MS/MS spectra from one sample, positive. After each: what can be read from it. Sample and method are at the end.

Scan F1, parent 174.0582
58.9953 = 9 C2H3S+
70.0652 = 13 C4H8N+
82.0651 = 1
86.0059 = 4
86.9899 = 6 C3H3OS+ (loss of C4H9NO)
102.0372 = 64 C4H8NS+ (loss of C3H4O2)
105.0005 = 8 C3H5O2S+ (loss of C4H7N)
113.0294 = 2
128.0529 = 100 C6H10NS+ (loss of CH2O2)
129.0370 = 1
146.0637 = 2
174.0584 = 61 precursor
Identity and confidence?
Ion formula C7H12NO2S+; adduct and structure open. This ion alone may not settle the call. tR 14.3 min.

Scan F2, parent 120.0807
77.0386 = 1
91.0543 = 2 C7H7+ (loss of CH3N)
93.0699 = 7 C7H9+ (loss of HCN)
95.0492 = 1
103.0543 = 22 C8H7+ (loss of NH3)
105.0449 = 1
120.0808 = 100 precursor
Identity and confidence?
Ion formula C8H10N+; adduct and structure open. Possibly formed in the source. tR 14.3 min.

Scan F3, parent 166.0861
103.0543 = 3 C8H7+ (loss of CH5NO2)
107.0492 = 2 C7H7O+ (loss of C2H5NO)
120.0808 = 100 C8H10N+ (loss of CH2O2)
131.0492 = 4 C9H7O+ (loss of H2O + NH3)
149.0598 = 1 C9H9O2+ (loss of NH3)
166.0863 = 2 precursor
What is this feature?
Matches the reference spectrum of Phenylalanine. Formula C9H11NO2, ion [M+H]+, structure NC(Cc1ccccc1)C(=O)O. Belongs to Organic acids and derivatives > Carboxylic acids and derivatives. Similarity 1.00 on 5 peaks. tR 14.3 min.

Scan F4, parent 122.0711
54.0342 = 3 C3H4N+ (loss of C3H4N2)
56.0498 = 2
80.0495 = 7 C5H6N+ (loss of CH2N2)
81.0447 = 70 C4H5N2+ (loss of C2H3N)
95.0604 = 1
104.0706 = 3
105.0610 = 1
122.0713 = 100 precursor
Identity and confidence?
Ion formula C6H8N3+; adduct and structure open. tR 14.4 min.

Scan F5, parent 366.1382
60.0446 = 30 C2H6NO+
61.0286 = 13 C2H5O2+
84.0444 = 15 C4H6NO+
85.0284 = 14 C4H5O2+
91.0389 = 15 C3H7O3+
96.0443 = 14 C5H6NO+
97.0284 = 14 C5H5O2+
98.0600 = 15 C5H8NO+
126.0550 = 78 C6H8NO2+
138.0550 = 88 C7H8NO2+
144.0655 = 100 C6H10NO3+
168.0655 = 26 C8H10NO3+
186.0761 = 60 C8H12NO4+
204.0866 = 14 C8H14NO5+
What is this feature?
Ion formula C14H24NO10+; adduct and structure open. Likely class: Organooxygen compounds. tR 14.4 min.

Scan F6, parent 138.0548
55.0182 = 1
68.0496 = 1
69.0336 = 28 C4H5O+ (loss of C3H3NO)
82.0651 = 9 C5H8N+ (loss of C2O2)
96.0444 = 87 C5H6NO+ (loss of C2H2O)
97.0284 = 7 C5H5O2+ (loss of C2H3N)
110.0601 = 6 C6H8NO+ (loss of CO)
138.0550 = 100 precursor
Identity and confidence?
Ion formula C7H8NO2+; adduct and structure open. tR 14.4 min.

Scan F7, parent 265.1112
81.0448 = 4 C4H5N2+
122.0714 = 100 C6H8N3+
144.0479 = 24 C6H10NOS+
Annotation?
Ion formula C12H17N4OS+; adduct and structure open. Likely class: Diazines. tR 14.5 min.

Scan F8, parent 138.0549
55.0182 = 1
68.0496 = 1
69.0336 = 28 C4H5O+ (loss of C3H3NO)
82.0651 = 10 C5H8N+ (loss of C2O2)
96.0444 = 82 C5H6NO+ (loss of C2H2O)
97.0284 = 7 C5H5O2+ (loss of C2H3N)
110.0601 = 6 C6H8NO+ (loss of CO)
138.0550 = 100 precursor
Which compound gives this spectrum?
Ion formula C7H8NO2+; adduct and structure open. Possibly formed in the source. tR 14.8 min.

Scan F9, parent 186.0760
60.0446 = 3
81.0335 = 3
84.0444 = 6 C4H6NO+
96.0444 = 13 C5H6NO+ (loss of C3H6O3)
97.0284 = 5 C5H5O2+ (loss of C3H7NO2)
98.0601 = 13 C5H8NO+ (loss of C3H4O3)
99.0440 = 2
109.0285 = 6 C6H5O2+ (loss of C2H7NO2)
126.0550 = 31 C6H8NO2+ (loss of C2H4O2)
127.0390 = 5 C6H7O3+ (loss of C2H5NO)
138.0550 = 100 C7H8NO2+ (loss of CH4O2)
144.0656 = 48 C6H10NO3+ (loss of C2H2O)
168.0656 = 13 C8H10NO3+ (loss of H2O)
186.0761 = 16 precursor
Best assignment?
Ion formula C8H12NO4+; adduct and structure open. Likely class: Organooxygen compounds. tR 14.8 min.

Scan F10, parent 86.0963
53.0026 = 1
56.0498 = 7 C3H6N+ (loss of C2H6)
57.0576 = 27
58.0654 = 11 C3H8N+ (loss of C2H4)
67.0544 = 2
69.0700 = 95 C5H9+ (loss of NH3)
71.0731 = 1
86.0965 = 100 precursor
Identity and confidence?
Ion formula C5H12N+; adduct and structure open. Possibly formed in the source. tR 14.8 min.

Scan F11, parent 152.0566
109.0510 = 1 C4H5N4+ (loss of HNCO)
110.0350 = 2 C4H4N3O+ (loss of CH2N2)
124.0758 = 1
128.0454 = 1
135.0301 = 4 C5H3N4O+ (loss of NH3)
152.0567 = 100 precursor
What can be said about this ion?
Ion formula C5H6N5O+; adduct and structure open. tR 14.8 min.

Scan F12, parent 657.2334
60.0446 = 55
121.0284 = 84 C7H5O2+
126.0550 = 62 C6H8NO2+
138.0550 = 87 C7H8NO2+
144.0656 = 90 C6H10NO3+
167.0339 = 100 C8H7O4+
168.0656 = 34 C8H10NO3+
179.0339 = 39 C9H7O4+
186.0761 = 75 C8H12NO4+
196.0605 = 25 C9H10NO4+
197.0445 = 73 C9H9O5+
204.0866 = 26 C8H14NO5+
232.0814 = 26 C9H14NO6+
274.0918 = 73 C11H16NO7+
Annotation?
Putatively 3'-SLN (C25H42N2O19, [M+H-H2O]+): C(O)C1OC(O)C(NC(C)=O)C(O)C1OC1OC(CO)C(O)C(OC2(C(=O)O)CC(O)C(NC(C)=O)C(C(O)C(O)CO)O2)C1O A positional isomer or stereoisomer could give the same spectrum. tR 14.8 min.

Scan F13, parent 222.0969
60.0447 = 10 C2H6NO+
69.0699 = 15 C5H9+
84.0444 = 30 C4H6NO+
86.0964 = 100 C5H12N+
96.0444 = 6 C5H6NO+
98.0602 = 13 C5H8NO+
126.0550 = 64 C6H8NO2+ (loss of C2H8O4)
138.0551 = 92 C7H8NO2+ (loss of CH8O4)
144.0656 = 37 C6H10NO3+ (loss of C2H6O3)
159.0633 = 16
162.0763 = 8 C6H12NO4+ (loss of C2H4O2)
168.0660 = 11 C8H10NO3+ (loss of 3 H2O)
176.0901 = 37
204.0871 = 11 C8H14NO5+ (loss of H2O)
What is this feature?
C8H16NO6+; most likely C8H15NO6 as [M+H]+. No structure assigned. tR 14.9 min.

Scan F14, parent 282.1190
80.9479 = 1
136.0758 = 2
137.0791 = 2
150.0775 = 100 C6H8N5+
Which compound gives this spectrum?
Ion formula C11H16N5O4+; adduct and structure open. Likely class: Purine nucleosides. tR 14.9 min.

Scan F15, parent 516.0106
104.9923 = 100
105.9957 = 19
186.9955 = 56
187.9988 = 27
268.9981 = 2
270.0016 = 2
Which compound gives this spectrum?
No annotation. tR 15.5 min.

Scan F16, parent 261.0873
84.0808 = 1 C5H10N+
100.0757 = 1 C5H10NO+
130.9776 = 1 C2H4NaO3S+
131.1181 = 1 C6H15N2O+ from *N1CCN(CCO)CC1
143.1180 = 1 C7H15N2O+ from *CN1CCN(CCO)CC1
153.1001 = 1 C6H14N2NaO+
157.1337 = 10 C8H17N2O+ from *CCN1CCN(CCO)CC1
174.0196 = 3 C4H9NNaO3S+ (loss of C4H9NO)
259.0725 = 1
261.0877 = 100 precursor
Best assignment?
4-(2-Hydroxyethyl)-1-piperazineethanesulfonic acid, O=S(=O)(O)CCN1CCN(CCO)CC1; C8H18N2O4S, [M+Na]+. No standard was run. Likely class: Diazinanes. tR 16.3 min.
Candidates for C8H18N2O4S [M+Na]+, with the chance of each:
- 4-(2-Hydroxyethyl)-1-piperazineethanesulfonic acid, O=S(=O)(O)CCN1CCN(CCO)CC1, p=96%
- none of these, p=4%

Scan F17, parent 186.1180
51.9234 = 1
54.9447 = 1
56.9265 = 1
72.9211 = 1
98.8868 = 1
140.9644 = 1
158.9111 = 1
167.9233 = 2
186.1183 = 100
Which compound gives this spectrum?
Unknown. tR 17.1 min.

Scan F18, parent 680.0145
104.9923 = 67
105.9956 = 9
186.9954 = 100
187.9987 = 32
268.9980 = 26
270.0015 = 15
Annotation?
Unknown. tR 17.1 min.

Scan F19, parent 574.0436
104.9923 = 3
120.0032 = 6
159.9957 = 3
164.0293 = 100 C3H6N3O5+
186.9953 = 2
241.9985 = 1
246.0321 = 3
324.0013 = 1
Annotation?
Formula C17H12FN7O15 ([M+H]+), rings plus double bonds: 15. No structure assigned. tR 17.3 min.

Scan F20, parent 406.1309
185.0421 = 1 C6H10NaO5+
203.0526 = 5 C6H12NaO6+
208.0581 = 1 C8H11NNaO4+
226.0685 = 7 C8H13NNaO5+
244.0789 = 16 C8H15NNaO6+
245.0629 = 1 C8H14NaO7+
305.0838 = 11 C10H18NaO9+
388.1208 = 18 C14H23NNaO10+ (loss of H2O)
406.1315 = 100 precursor
Identity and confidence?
[M+Na]+, C14H25NO11, CC(=O)NC1C(O)OC(CO)C(OC2OC(CO)C(O)C(O)C2O)C1O, Gal.beta.1-4GlcNAc [level 2] Regioisomers cannot be ruled out by MS2. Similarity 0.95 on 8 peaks. tR 17.4 min.

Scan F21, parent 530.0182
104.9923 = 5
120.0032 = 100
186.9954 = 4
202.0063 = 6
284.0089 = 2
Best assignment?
Unknown. tR 17.5 min.

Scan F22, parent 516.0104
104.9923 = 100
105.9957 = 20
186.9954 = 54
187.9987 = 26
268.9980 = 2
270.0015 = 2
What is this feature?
Not annotated. tR 17.7 min.

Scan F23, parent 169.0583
124.0370 = 15 C4H7NNaO2+ (loss of CH3NO)
151.0479 = 100 C5H8N2NaO2+ (loss of H2O)
152.0320 = 35 C5H7NNaO3+ (loss of NH3)
169.0584 = 12 precursor
What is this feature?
Glutamine, NC(=O)CCC(N)C(=O)O; C5H10N2O3, [M+Na]+. No standard was run. Likely class: Carboxylic acids and derivatives. tR 17.8 min.
Candidates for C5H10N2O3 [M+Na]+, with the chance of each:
- Glutamine, NC(=O)CCC(N)C(=O)O, p=94%
- none of these, p=6%

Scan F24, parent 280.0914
86.0964 = 16 C5H12N+
104.1070 = 54 C5H14NO+ choline
176.9924 = 1
221.0185 = 100 C5H11NaO6P+ from *CCOP(=O)([O-])OCC(O)CO
280.0916 = 5 precursor
Which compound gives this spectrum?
Glycero-3-phosphocholine, C[N+](C)(C)CCOP(=O)([O-])OCC(O)CO; C8H20NO6P, [M+Na]+. No standard was run. Likely class: Glycerophospholipids. tR 17.8 min.
Candidates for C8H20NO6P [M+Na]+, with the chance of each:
- Glycero-3-phosphocholine, C[N+](C)(C)CCOP(=O)([O-])OCC(O)CO, p=98%
- none of these, p=2%

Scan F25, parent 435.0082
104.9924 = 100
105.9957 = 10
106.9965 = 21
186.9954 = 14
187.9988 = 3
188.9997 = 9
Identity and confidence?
Not annotated. tR 18.7 min.

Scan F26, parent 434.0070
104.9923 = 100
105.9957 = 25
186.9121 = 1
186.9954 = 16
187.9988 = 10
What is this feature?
No annotation. tR 19.1 min.

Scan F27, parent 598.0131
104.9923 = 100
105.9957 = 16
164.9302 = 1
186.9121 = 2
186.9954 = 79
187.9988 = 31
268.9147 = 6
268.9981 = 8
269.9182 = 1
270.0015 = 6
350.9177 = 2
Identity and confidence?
No confident match or formula. tR 19.2 min.

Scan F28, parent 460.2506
70.0652 = 100 C4H8N+
112.0869 = 55 C5H10N3+
140.0819 = 11 C6H10N3O+
157.1085 = 46 C6H13N4O+
185.0921 = 21 C8H13N2O3+
209.1397 = 13 C10H17N4O+
237.1344 = 33
254.1610 = 17
304.1498 = 27 C12H22N3O6+
342.1767 = 42 C14H24N5O5+
359.2032 = 49 C14H27N6O5+
442.2408 = 12 C18H32N7O6+ (loss of H2O)
443.2246 = 30 C18H31N6O7+ (loss of NH3)
460.2513 = 61 precursor
What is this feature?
C18H34N7O7+; most likely C18H33N7O7 as [M+H]+. No structure assigned. tR 20.3 min.
Candidates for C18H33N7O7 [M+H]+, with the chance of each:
- CC(O)C(NC(=O)C(CO)NC(=O)C1CCCN1C(=O)C(N)CCCNC(=N)N)C(=O)O (in silico), p=10%
- none of these, p=90%

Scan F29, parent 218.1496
84.0808 = 100 C5H10N+
101.1074 = 3
129.1022 = 8 C6H13N2O+ (loss of C3H7NO2)
130.0863 = 2
147.1128 = 4 C6H15N2O2+ (loss of C3H5NO)
184.0969 = 1
201.1234 = 11 C9H17N2O3+ (loss of NH3)
218.1498 = 5 precursor
What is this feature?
Ion formula C9H20N3O3+; adduct and structure open. Likely class: Carboxylic acids and derivatives. tR 20.3 min.

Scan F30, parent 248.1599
84.0808 = 100 C5H10N+
85.0648 = 2 C5H9O+
98.0964 = 8 C6H12N+
101.1074 = 5 C5H13N2+
102.0913 = 2 C5H12NO+
129.1022 = 12 C6H13N2O+
130.0863 = 5 C6H12NO2+
147.1128 = 5 C6H15N2O2+
150.0550 = 2
161.1284 = 3 C7H17N2O2+ (loss of C3H5NO2)
217.1180 = 1 C9H17N2O4+ (loss of CH5N)
230.1497 = 2 C10H20N3O3+ (loss of H2O)
231.1337 = 3 C10H19N2O4+ (loss of NH3)
248.1602 = 7 precursor
What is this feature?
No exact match. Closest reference: Lysyl-serine, NCCCCC(N)C(=O)NC(CO)C(=O)O ([M+H]+ 234.1448), shifted by +14.0157 (+CH2). That gives C10H21N3O4 ([M+H]+). Most simply one more CH2 (methylated form or homolog), position undetermined. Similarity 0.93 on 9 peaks. tR 20.3 min.

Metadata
Species: Mus musculus
MS platform: Thermo Exactive Plus Orbitrap
Sample: genotype: wild type; method: HILIC, positive mode; material: bone marrow-derived macrophages; time: 9 h; treatment: medium control (no LPS, complete medium); chromatography: HILIC; XBridge BEH Amide (150 x 2.1mm, 2.5um)
Title: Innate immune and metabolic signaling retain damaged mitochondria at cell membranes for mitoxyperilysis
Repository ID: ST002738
